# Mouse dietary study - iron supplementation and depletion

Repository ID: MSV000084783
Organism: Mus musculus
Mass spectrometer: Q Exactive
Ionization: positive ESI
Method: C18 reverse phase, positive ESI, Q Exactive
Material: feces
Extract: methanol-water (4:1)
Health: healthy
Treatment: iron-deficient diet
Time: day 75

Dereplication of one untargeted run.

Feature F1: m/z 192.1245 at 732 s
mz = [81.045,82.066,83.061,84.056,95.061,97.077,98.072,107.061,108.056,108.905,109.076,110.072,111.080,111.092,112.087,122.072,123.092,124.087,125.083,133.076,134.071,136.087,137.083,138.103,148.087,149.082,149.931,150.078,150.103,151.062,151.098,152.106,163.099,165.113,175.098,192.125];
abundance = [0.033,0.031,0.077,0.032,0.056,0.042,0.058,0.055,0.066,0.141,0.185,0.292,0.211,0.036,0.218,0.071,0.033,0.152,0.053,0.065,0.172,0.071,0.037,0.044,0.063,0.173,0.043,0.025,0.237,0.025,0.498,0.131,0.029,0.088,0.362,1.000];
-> Ion formula C9H14N5+; adduct and structure open. Confidence 1.00.
Peak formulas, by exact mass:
  81.045 C4H5N2+
  82.066 C5H8N+
  83.061 C4H7N2+
  84.056 C3H6N3+
  95.061 C5H7N2+
  97.077 C5H9N2+
  98.072 C4H8N3+
  107.061 C6H7N2+
  108.056 C5H6N3+
  109.076 C6H9N2+
  110.072 C5H8N3+
  111.092 C6H11N2+
  112.087 C5H10N3+
  122.072 C6H8N3+
  123.092 C7H11N2+
  124.087 C6H10N3+
  125.083 C5H9N4+
  133.076 C8H9N2+
  134.071 C7H8N3+
  136.087 C7H10N3+
  137.083 C6H9N4+
  138.103 C7H12N3+
  148.087 C8H10N3+
  149.082 C7H9N4+
  150.078 C6H8N5+
  150.103 C8H12N3+
  151.098 C7H11N4+
  152.106 C7H12N4+•
  163.099 C8H11N4+
  165.113 C8H13N4+
  175.098 C9H11N4+
  192.125 precursor

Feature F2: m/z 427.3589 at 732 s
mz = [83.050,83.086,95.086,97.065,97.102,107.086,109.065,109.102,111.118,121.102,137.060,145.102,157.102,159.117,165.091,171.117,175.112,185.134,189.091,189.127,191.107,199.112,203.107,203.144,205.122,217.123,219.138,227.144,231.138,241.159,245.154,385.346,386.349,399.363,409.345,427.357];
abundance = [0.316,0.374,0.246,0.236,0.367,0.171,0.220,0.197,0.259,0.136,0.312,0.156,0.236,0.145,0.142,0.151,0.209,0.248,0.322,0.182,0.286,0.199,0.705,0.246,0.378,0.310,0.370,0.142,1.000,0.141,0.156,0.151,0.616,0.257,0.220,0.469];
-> Ion formula C29H47O2+; adduct and structure open. May be an in-source fragment. Confidence 0.94.
Peak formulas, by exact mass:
  83.050 C5H7O+
  83.086 C6H11+
  95.086 C7H11+
  97.065 C6H9O+
  97.102 C7H13+
  107.086 C8H11+
  109.065 C7H9O+
  109.102 C8H13+
  111.118 C8H15+
  121.102 C9H13+
  137.060 C8H9O2+
  145.102 C11H13+
  157.102 C12H13+
  159.117 C12H15+
  165.091 C10H13O2+
  171.117 C13H15+
  175.112 C12H15O+
  185.134 C14H17+
  189.091 C12H13O2+
  189.127 C13H17O+
  191.107 C12H15O2+
  199.112 C14H15O+
  203.107 C13H15O2+
  203.144 C14H19O+
  205.122 C13H17O2+
  217.123 C14H17O2+
  219.138 C14H19O2+
  227.144 C16H19O+
  231.138 C15H19O2+
  241.159 C17H21O+
  245.154 C16H21O2+
  385.346 C27H45O+
  399.363 C28H47O+
  427.357 precursor

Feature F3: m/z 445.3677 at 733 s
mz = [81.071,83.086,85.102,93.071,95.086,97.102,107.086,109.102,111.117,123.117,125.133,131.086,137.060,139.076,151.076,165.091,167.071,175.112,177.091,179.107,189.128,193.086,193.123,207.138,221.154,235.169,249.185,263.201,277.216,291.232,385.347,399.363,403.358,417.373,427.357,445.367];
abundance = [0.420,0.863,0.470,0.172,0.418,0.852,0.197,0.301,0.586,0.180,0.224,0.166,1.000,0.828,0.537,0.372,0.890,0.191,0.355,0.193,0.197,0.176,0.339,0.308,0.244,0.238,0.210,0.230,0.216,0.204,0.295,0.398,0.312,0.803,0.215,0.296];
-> Ion formula C29H49O3+; adduct and structure open. Confidence 0.91.
Peak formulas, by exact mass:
  81.071 C6H9+
  83.086 C6H11+
  85.102 C6H13+
  93.071 C7H9+
  95.086 C7H11+
  97.102 C7H13+
  107.086 C8H11+
  109.102 C8H13+
  111.117 C8H15+
  123.117 C9H15+
  125.133 C9H17+
  131.086 C10H11+
  137.060 C8H9O2+
  139.076 C8H11O2+
  151.076 C9H11O2+
  165.091 C10H13O2+
  167.071 C9H11O3+
  175.112 C12H15O+
  177.091 C11H13O2+
  179.107 C11H15O2+
  189.128 C13H17O+
  193.086 C11H13O3+
  193.123 C12H17O2+
  207.138 C13H19O2+
  221.154 C14H21O2+
  235.169 C15H23O2+
  249.185 C16H25O2+
  263.201 C17H27O2+
  277.216 C18H29O2+
  291.232 C19H31O2+
  385.347 C27H45O+
  399.363 C28H47O+
  403.358 C27H47O2+
  417.373 C28H49O2+
  427.357 C29H47O2+
  445.367 precursor

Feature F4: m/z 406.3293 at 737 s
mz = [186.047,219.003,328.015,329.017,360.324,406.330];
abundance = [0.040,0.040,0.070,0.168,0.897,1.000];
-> No confident match or formula.

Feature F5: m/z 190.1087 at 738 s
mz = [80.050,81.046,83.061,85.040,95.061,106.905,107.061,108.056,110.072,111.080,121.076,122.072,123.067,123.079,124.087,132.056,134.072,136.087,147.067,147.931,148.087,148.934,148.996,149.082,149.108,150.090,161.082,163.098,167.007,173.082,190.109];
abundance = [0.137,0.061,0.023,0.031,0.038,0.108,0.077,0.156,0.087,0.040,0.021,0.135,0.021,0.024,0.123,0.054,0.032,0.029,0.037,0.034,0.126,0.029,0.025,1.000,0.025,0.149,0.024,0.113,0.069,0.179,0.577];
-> Ion formula C9H12N5+; adduct and structure open. Confidence 0.99.
Peak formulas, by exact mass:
  80.050 C5H6N+
  81.046 C4H5N2+
  107.061 C6H7N2+
  108.056 C5H6N3+
  110.072 C5H8N3+
  122.072 C6H8N3+
  124.087 C6H10N3+
  132.056 C7H6N3+
  148.087 C8H10N3+
  149.082 C7H9N4+
  150.090 C7H10N4+•
  163.098 C8H11N4+
  173.082 C9H9N4+
  190.109 precursor

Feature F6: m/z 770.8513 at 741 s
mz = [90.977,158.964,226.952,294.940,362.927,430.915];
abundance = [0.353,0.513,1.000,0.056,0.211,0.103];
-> No annotation.

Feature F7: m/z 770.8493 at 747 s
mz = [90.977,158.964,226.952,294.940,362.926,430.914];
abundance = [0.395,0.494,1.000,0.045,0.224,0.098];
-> No annotation.

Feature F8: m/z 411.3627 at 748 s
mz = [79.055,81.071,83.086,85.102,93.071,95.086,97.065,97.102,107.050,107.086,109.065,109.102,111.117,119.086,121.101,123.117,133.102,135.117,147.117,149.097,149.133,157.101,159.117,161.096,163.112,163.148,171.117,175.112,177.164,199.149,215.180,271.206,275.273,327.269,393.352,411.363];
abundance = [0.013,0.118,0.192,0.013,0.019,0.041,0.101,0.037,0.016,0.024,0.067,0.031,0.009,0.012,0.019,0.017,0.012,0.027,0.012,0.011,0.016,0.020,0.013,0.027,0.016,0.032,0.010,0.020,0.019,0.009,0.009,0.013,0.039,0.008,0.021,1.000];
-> Ion C29H47O+, likely [M+H]+ of C29H46O; structure open. Confidence 0.93.
Peak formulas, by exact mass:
  79.055 C6H7+
  81.071 C6H9+
  83.086 C6H11+
  85.102 C6H13+
  93.071 C7H9+
  95.086 C7H11+
  97.065 C6H9O+
  97.102 C7H13+
  107.050 C7H7O+
  107.086 C8H11+
  109.065 C7H9O+
  109.102 C8H13+
  111.117 C8H15+
  119.086 C9H11+
  121.101 C9H13+
  123.117 C9H15+
  133.102 C10H13+
  135.117 C10H15+
  147.117 C11H15+
  149.097 C10H13O+
  149.133 C11H17+
  157.101 C12H13+
  159.117 C12H15+
  161.096 C11H13O+
  163.112 C11H15O+
  163.148 C12H19+
  171.117 C13H15+
  175.112 C12H15O+
  177.164 C13H21+
  199.149 C15H19+
  215.180 C16H23+
  271.206 C19H27O+
  275.273 C20H35+
  327.269 C23H35O+
  393.352 C29H45+
  411.363 precursor
Candidates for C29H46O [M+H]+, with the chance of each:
  Stigmasta-4,22-dien-3-one, CCC(C=CC(C)C1CCC2C3CCC4=CC(=O)CCC4(C)C3CCC12C)C(C)C, p=0.49
  none of these, p=0.51

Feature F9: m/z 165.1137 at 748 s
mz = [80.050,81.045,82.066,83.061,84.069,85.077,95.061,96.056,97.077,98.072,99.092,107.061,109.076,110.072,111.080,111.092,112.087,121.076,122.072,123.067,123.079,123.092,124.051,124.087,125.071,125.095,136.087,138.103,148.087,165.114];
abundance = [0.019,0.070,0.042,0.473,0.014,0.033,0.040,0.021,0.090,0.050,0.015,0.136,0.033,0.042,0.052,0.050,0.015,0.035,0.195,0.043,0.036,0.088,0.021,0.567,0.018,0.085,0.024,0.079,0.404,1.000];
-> Ion formula C8H13N4+; adduct and structure open. Confidence 1.00.
Peak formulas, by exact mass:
  81.045 C4H5N2+
  82.066 C5H8N+
  83.061 C4H7N2+
  85.077 C4H9N2+
  95.061 C5H7N2+
  97.077 C5H9N2+
  98.072 C4H8N3+
  107.061 C6H7N2+
  109.076 C6H9N2+
  110.072 C5H8N3+
  111.092 C6H11N2+
  121.076 C7H9N2+
  122.072 C6H8N3+
  123.067 C5H7N4+
  123.092 C7H11N2+
  124.087 C6H10N3+
  136.087 C7H10N3+
  138.103 C7H12N3+
  148.087 C8H10N3+
  165.114 precursor

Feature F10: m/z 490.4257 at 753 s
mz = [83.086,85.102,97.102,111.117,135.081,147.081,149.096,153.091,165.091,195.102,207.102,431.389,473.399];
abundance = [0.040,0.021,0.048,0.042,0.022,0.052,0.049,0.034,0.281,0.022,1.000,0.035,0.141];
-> Neutral formula C31H52O3 ([M+NH4]+); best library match alpha-TOCHOPHERYL ACETATE, SMILES CC(=O)Oc1c(C)c(C)c2c(c1C)CCC(C)(CCCC(C)CCCC(C)CCCC(C)C)O2. Branching and double-bond position are not determined by this spectrum.
Peak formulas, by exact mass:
  83.086 C6H11+
  85.102 C6H13+
  97.102 C7H13+
  111.117 C8H15+
  135.081 C9H11O+
  147.081 C10H11O+
  149.096 C10H13O+
  153.091 C9H13O2+
  165.091 C10H13O2+
  195.102 C11H15O3+
  207.102 C12H15O3+
  431.389 C29H51O2+

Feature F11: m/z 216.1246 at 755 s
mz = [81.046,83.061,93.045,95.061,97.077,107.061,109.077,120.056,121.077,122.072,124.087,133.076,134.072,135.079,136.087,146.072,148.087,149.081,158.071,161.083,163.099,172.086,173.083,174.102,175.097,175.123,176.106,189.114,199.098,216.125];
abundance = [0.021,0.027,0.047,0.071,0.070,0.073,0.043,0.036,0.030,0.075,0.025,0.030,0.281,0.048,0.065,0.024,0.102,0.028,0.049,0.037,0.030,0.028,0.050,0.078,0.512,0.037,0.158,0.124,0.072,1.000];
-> Ion formula C11H14N5+; adduct and structure open. Confidence 1.00.
Peak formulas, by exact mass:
  81.046 C4H5N2+
  83.061 C4H7N2+
  93.045 C5H5N2+
  95.061 C5H7N2+
  97.077 C5H9N2+
  107.061 C6H7N2+
  109.077 C6H9N2+
  120.056 C6H6N3+
  121.077 C7H9N2+
  122.072 C6H8N3+
  124.087 C6H10N3+
  133.076 C8H9N2+
  134.072 C7H8N3+
  136.087 C7H10N3+
  146.072 C8H8N3+
  148.087 C8H10N3+
  158.071 C9H8N3+
  161.083 C8H9N4+
  173.083 C9H9N4+
  174.102 C10H12N3+
  175.097 C9H11N4+
  176.106 C9H12N4+•
  189.114 C10H13N4+
  199.098 C11H11N4+
  216.125 precursor

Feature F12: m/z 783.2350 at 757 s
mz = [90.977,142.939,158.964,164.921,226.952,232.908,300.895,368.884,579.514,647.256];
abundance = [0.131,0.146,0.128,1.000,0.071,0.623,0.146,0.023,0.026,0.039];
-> Not annotated.
